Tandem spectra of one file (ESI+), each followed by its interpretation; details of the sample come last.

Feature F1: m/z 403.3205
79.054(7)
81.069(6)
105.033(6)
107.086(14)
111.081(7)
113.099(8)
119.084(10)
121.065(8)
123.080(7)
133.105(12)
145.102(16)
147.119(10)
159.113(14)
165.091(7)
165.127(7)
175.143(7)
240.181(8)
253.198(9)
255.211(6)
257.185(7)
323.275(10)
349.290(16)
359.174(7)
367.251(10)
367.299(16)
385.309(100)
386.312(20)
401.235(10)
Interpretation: The ion is C26H43O3+. Retention time: 3.8 min.
Assigned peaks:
385.309 C26H41O2+ (H2O lost)
367.299 C26H39O+ (2 H2O lost)
349.290 C26H37+ (3 H2O lost)
255.211 C19H27+ (C7H16O3 lost)
165.127 C11H17O+
165.091 C10H13O2+
145.102 C11H13+
123.080 C8H11O+
121.065 C8H9O+
111.081 C7H11O+
107.086 C8H11+
105.033 C7H5O+
81.069 C6H9+
79.054 C6H7+

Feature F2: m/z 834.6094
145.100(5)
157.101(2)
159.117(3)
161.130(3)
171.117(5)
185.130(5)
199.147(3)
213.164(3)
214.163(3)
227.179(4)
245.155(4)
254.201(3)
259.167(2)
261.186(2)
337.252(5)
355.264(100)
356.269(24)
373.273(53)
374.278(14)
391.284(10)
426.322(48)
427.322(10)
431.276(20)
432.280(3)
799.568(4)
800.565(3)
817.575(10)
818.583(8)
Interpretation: The ion is C48H84NO10+. Retention time: 3.9 min.
Assigned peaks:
427.322 C31H41N+•
426.322 C24H44NO5+
391.284 C24H39O4+
373.273 C24H37O3+
355.264 C24H35O2+
337.252 C24H33O+
171.117 C13H15+
145.100 C11H13+

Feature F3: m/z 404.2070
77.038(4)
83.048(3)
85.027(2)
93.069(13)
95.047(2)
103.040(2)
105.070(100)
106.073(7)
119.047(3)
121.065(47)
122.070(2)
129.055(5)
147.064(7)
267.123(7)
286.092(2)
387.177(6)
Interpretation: Likely formula C22H26O6 ([M+NH4]+, ion C22H30NO6+). Retention time: 4.0 min.
Assigned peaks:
267.123 C14H19O5+ (C8H11NO lost)
147.064 C6H11O4+
129.055 C6H9O3+
121.065 C8H9O+
105.070 C8H9+
93.069 C7H9+
Possible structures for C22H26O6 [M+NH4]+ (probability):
Cc1ccc(C2OC3COC(c4ccc(C)cc4)OC3C(C(O)CO)O2)cc1 (47%)
Cc1ccc(C2OCC(C(O)C(O)C3COC(c4ccc(C)cc4)O3)O2)cc1 (9%)
Cc1ccccc1C1OC2COC(c3ccccc3C)OC2C(C(O)CO)O1 (4%)
Cc1ccc(C2OCC(C3OC(c4ccc(C)cc4)OC3C(O)CO)O2)cc1 (3%)
other (37%)

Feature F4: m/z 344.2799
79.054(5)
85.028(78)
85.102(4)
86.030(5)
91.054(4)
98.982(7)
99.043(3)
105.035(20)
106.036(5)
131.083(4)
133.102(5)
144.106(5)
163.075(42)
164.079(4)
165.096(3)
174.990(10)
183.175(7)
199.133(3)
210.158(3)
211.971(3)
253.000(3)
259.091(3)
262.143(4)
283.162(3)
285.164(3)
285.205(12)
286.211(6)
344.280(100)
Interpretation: The ion is C19H38NO4+. Retention time: 4.2 min.
Assigned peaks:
344.280 precursor
285.205 C16H29O4+ (C3H9N lost)
199.133 C11H19O3+ (C8H19NO lost)
183.175 C12H23O+ (C7H15NO3 lost)
163.075 C10H11O2+ (C9H27NO2 lost)
133.102 C10H13+
91.054 C7H7+
85.028 C4H5O2+
79.054 C6H7+

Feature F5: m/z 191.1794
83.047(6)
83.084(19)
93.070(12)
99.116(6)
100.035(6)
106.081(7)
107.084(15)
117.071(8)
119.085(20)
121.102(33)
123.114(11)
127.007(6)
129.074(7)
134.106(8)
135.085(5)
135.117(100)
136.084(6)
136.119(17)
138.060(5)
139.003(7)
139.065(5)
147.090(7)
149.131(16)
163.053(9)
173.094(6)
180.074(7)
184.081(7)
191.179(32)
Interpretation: The ion is C14H23+. Retention time: 4.3 min.
Assigned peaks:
191.179 precursor
135.117 C10H15+ (C4H8 lost)
121.102 C9H13+ (C5H10 lost)
119.085 C9H11+ (C5H12 lost)
107.084 C8H11+ (C6H12 lost)
93.070 C7H9+ (C7H14 lost)

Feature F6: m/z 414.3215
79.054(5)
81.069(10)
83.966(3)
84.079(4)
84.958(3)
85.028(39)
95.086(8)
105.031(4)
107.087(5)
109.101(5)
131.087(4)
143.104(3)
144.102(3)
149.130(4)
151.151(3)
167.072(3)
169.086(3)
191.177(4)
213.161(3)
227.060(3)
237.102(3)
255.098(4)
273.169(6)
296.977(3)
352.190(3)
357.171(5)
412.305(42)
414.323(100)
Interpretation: acylcarnitine; CAR 16:1;O; C23H43NO5; [M+H]+. Retention time: 4.3 min.
Assigned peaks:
414.323 precursor
273.169 C14H25O5+ (C9H19N lost)
169.086 C9H13O3+
144.102 C7H14NO2+
109.101 C8H13+
95.086 C7H11+
85.028 C4H5O2+
81.069 C6H9+
79.054 C6H7+

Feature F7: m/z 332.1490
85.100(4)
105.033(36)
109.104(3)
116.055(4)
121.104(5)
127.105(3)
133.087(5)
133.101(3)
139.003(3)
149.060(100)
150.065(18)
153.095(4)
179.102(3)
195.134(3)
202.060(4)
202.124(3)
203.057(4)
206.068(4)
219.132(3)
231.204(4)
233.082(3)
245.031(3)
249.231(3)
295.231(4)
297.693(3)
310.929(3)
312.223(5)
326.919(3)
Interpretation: The ion is C18H22NO5+. Retention time: 4.4 min.
Assigned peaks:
149.060 C9H9O2+ (C9H13NO3 lost)
105.033 C7H5O+
85.100 C6H13+

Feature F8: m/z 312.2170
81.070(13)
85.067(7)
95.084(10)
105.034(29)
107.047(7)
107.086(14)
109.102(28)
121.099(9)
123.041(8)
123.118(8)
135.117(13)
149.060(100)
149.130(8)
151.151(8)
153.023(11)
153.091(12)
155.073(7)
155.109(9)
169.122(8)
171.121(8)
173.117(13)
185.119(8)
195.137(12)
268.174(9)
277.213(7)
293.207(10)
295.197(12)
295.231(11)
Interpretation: The ion is C17H30NO4+. Retention time: 4.5 min.
Assigned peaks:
195.137 C12H19O2+ (C5H11NO2 lost)
173.117 C9H17O3+ (C8H13NO lost)
169.122 C10H17O2+ (C7H13NO2 lost)
153.091 C9H13O2+ (C8H17NO2 lost)
149.060 C9H9O2+ (C8H21NO2 lost)
135.117 C10H15+ (C7H15NO4 lost)
109.102 C8H13+
107.086 C8H11+
105.034 C7H5O+
95.084 C7H11+
81.070 C6H9+

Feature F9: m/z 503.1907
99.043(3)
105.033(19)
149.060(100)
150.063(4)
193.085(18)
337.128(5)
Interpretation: Likely formula C26H30O10 ([M+H]+, ion C26H31O10+). Class: Benzene and substituted derivatives. Retention time: 4.8 min.
Assigned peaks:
337.128 C17H21O7+ (C9H10O3 lost)
193.085 C11H13O3+
149.060 C9H9O2+
105.033 C7H5O+
Possible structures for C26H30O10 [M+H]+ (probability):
O=C(CCC(=O)OCCOCCOC(=O)c1ccccc1)OCCOCCOC(=O)c1ccccc1 (in silico) (22%)
other (78%)

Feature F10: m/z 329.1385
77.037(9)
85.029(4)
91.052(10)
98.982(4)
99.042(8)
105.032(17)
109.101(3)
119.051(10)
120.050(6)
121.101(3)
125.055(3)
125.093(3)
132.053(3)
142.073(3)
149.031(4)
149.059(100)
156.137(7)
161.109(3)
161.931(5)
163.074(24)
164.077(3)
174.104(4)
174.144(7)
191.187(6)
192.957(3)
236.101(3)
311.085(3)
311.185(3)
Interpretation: Likely formula C19H20O5 ([M+H]+, ion C19H21O5+). Retention time: 5.0 min.
Assigned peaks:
149.059 C9H9O2+ (C10H12O3 lost)
85.029 C4H5O2+
Possible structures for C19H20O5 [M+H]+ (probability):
2-(2-benzoyloxypropoxy)ethyl benzoate, CC(COCCOC(=O)c1ccccc1)OC(=O)c1ccccc1 (14%)
other (86%)

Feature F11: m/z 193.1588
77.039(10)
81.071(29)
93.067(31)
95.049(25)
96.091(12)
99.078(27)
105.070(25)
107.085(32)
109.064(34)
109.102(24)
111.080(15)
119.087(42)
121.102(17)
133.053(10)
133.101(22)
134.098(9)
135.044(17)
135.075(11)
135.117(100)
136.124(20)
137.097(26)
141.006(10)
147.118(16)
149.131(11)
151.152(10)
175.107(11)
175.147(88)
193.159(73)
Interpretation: The ion is C13H21O+. Retention time: 5.0 min.
Assigned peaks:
193.159 precursor
175.147 C13H19+ (H2O lost)
149.131 C11H17+ (C2H4O lost)
135.117 C10H15+ (C3H6O lost)
133.101 C10H13+ (C3H8O lost)
121.102 C9H13+ (C4H8O lost)
111.080 C7H11O+ (C6H10 lost)
109.102 C8H13+ (C5H8O lost)
109.064 C7H9O+ (C6H12 lost)
107.085 C8H11+ (C5H10O lost)
105.070 C8H9+ (C5H12O lost)
95.049 C6H7O+ (C7H14 lost)
81.071 C6H9+ (C7H12O lost)
77.039 C6H5+ (C7H16O lost)
Possible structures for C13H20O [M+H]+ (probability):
Ionone, CC(=O)C=CC1C(C)=CCCC1(C)C (25%)
beta-ionone, CC(=O)C=CC1=C(C)CCCC1(C)C (18%)
Cycloionone, CC1=CC=C2C(C)(C)CCCC2(C)O1 (9%)
other (48%)

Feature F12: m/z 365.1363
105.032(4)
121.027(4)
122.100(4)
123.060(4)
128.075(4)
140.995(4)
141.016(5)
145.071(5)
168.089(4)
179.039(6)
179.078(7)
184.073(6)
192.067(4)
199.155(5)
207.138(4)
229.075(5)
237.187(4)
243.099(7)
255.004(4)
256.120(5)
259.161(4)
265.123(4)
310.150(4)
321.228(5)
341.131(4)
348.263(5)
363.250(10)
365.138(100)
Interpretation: Unknown. Retention time: 5.1 min.

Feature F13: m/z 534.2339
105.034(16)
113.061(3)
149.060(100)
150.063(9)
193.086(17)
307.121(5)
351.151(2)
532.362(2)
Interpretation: Likely formula C27H32O10 ([M+NH4]+, ion C27H36NO10+). Retention time: 5.1 min.
Assigned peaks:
193.086 C11H13O3+
149.060 C9H9O2+
105.034 C7H5O+
Possible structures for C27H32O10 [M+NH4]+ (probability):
O=C(CCCC(=O)OCCOCCOC(=O)c1ccccc1)OCCOCCOC(=O)c1ccccc1 (in silico) (20%)
other (80%)

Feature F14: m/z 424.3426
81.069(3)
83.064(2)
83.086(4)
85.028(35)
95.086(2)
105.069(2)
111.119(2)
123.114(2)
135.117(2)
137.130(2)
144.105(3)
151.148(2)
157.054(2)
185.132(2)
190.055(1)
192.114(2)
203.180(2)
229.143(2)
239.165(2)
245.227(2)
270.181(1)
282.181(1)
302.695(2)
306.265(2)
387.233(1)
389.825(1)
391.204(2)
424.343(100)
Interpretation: The ion is C25H46NO4+. Retention time: 5.1 min.
Assigned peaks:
424.343 precursor
229.143 C12H21O4+ (C13H25N lost)
203.180 C15H23+
185.132 C14H17+
151.148 C11H19+
135.117 C10H15+
95.086 C7H11+
85.028 C4H5O2+
83.086 C6H11+

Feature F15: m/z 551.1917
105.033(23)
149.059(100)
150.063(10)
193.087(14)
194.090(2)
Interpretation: The ion is C30H31O10+. Retention time: 5.3 min.
Assigned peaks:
149.059 C9H9O2+
105.033 C7H5O+

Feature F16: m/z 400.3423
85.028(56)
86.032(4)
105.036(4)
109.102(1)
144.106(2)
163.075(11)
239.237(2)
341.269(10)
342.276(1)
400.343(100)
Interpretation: The ion is C23H46NO4+. Retention time: 5.3 min.
Assigned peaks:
400.343 precursor
341.269 C20H37O4+ (C3H9N lost)
239.237 C16H31O+ (C7H15NO3 lost)
163.075 C10H11O2+
85.028 C4H5O2+

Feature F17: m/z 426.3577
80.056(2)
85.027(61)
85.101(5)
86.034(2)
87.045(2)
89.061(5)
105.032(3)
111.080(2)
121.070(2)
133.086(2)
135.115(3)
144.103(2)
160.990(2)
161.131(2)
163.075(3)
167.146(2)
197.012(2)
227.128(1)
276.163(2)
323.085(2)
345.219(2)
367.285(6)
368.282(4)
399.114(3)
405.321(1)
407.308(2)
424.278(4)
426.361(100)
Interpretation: CAR 18:1, C25H47NO4, [M+H]+; acylcarnitine by its class-specific fragments. The chain is known only by its carbons and double bonds. Retention time: 5.5 min.
Assigned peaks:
426.361 precursor
367.285 C22H39O4+ (C3H9N lost)
163.075 C10H11O2+
85.101 C6H13+
85.027 C4H5O2+

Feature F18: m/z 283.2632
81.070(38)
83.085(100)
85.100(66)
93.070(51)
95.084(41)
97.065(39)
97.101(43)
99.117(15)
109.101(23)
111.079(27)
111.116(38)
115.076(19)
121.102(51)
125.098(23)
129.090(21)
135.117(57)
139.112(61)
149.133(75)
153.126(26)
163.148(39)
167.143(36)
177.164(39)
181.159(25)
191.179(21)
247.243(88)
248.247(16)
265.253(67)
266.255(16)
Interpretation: The ion is C18H35O2+. Retention time: 5.8 min.
Assigned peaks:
265.253 C18H33O+ (H2O lost)
167.143 C11H19O+ (C7H16O lost)
149.133 C11H17+ (C7H18O2 lost)
139.112 C9H15O+ (C9H20O lost)
135.117 C10H15+ (C8H20O2 lost)
129.090 C7H13O2+ (C11H22 lost)
121.102 C9H13+ (C9H22O2 lost)
115.076 C6H11O2+ (C12H24 lost)
111.116 C8H15+ (C10H20O2 lost)
109.101 C8H13+ (C10H22O2 lost)
99.117 C7H15+ (C11H20O2 lost)
97.101 C7H13+ (C11H22O2 lost)
97.065 C6H9O+ (C12H26O lost)
95.084 C7H11+ (C11H24O2 lost)
93.070 C7H9+ (C11H26O2 lost)
85.100 C6H13+ (C12H22O2 lost)
83.085 C6H11+
81.070 C6H9+

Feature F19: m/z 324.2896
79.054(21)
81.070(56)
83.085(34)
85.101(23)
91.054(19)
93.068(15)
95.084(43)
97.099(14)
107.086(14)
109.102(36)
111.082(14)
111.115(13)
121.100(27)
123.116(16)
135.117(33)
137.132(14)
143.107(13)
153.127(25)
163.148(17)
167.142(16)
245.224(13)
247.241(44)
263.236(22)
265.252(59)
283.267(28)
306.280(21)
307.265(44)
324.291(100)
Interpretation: The ion is C20H38NO2+. Retention time: 5.9 min.
Assigned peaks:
324.291 precursor
265.252 C18H33O+ (C2H5NO lost)
263.236 C18H31O+ (C2H7NO lost)
167.142 C11H19O+ (C9H19NO lost)
163.148 C12H19+ (C8H19NO2 lost)
153.127 C10H17O+ (C10H21NO lost)
143.107 C8H15O2+ (C12H23N lost)
137.132 C10H17+ (C10H21NO2 lost)
135.117 C10H15+ (C10H23NO2 lost)
123.116 C9H15+
121.100 C9H13+
107.086 C8H11+
91.054 C7H7+
85.101 C6H13+
83.085 C6H11+
81.070 C6H9+
79.054 C6H7+

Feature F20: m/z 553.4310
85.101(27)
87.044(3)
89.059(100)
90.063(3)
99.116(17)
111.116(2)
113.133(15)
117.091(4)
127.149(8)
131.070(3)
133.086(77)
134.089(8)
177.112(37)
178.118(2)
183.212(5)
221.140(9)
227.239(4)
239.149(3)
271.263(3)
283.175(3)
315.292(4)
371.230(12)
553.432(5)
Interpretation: Likely formula C29H60O9 ([M+H]+, ion C29H61O9+). Retention time: 6.0 min.
Assigned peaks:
553.432 precursor
177.112 C8H17O4+
133.086 C6H13O3+
127.149 C9H19+
113.133 C8H17+
99.116 C7H15+
89.059 C4H9O2+
85.101 C6H13+
Possible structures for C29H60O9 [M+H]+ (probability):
CCCCCCCCCCCCCOCCOCCOCCOCCOCCOCCOCCOCCO (36%)
CC(C)CCCCCCCCCCOCCOCCOCCOCCOCCOCCOCCOCCO (5%)
other (59%)

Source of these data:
Species: Homo sapiens
Acquired on: maXis
Study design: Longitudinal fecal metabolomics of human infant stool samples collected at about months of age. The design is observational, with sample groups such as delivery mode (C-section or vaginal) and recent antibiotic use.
Sample metadata: extract: 90% EtOH; material: stool; clinical group: vaginal birth; treatment: antibiotic use within <1 month
Title: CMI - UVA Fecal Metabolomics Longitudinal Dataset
Keywords: CMI, GNPS, Fecal, Metabolomics
Repository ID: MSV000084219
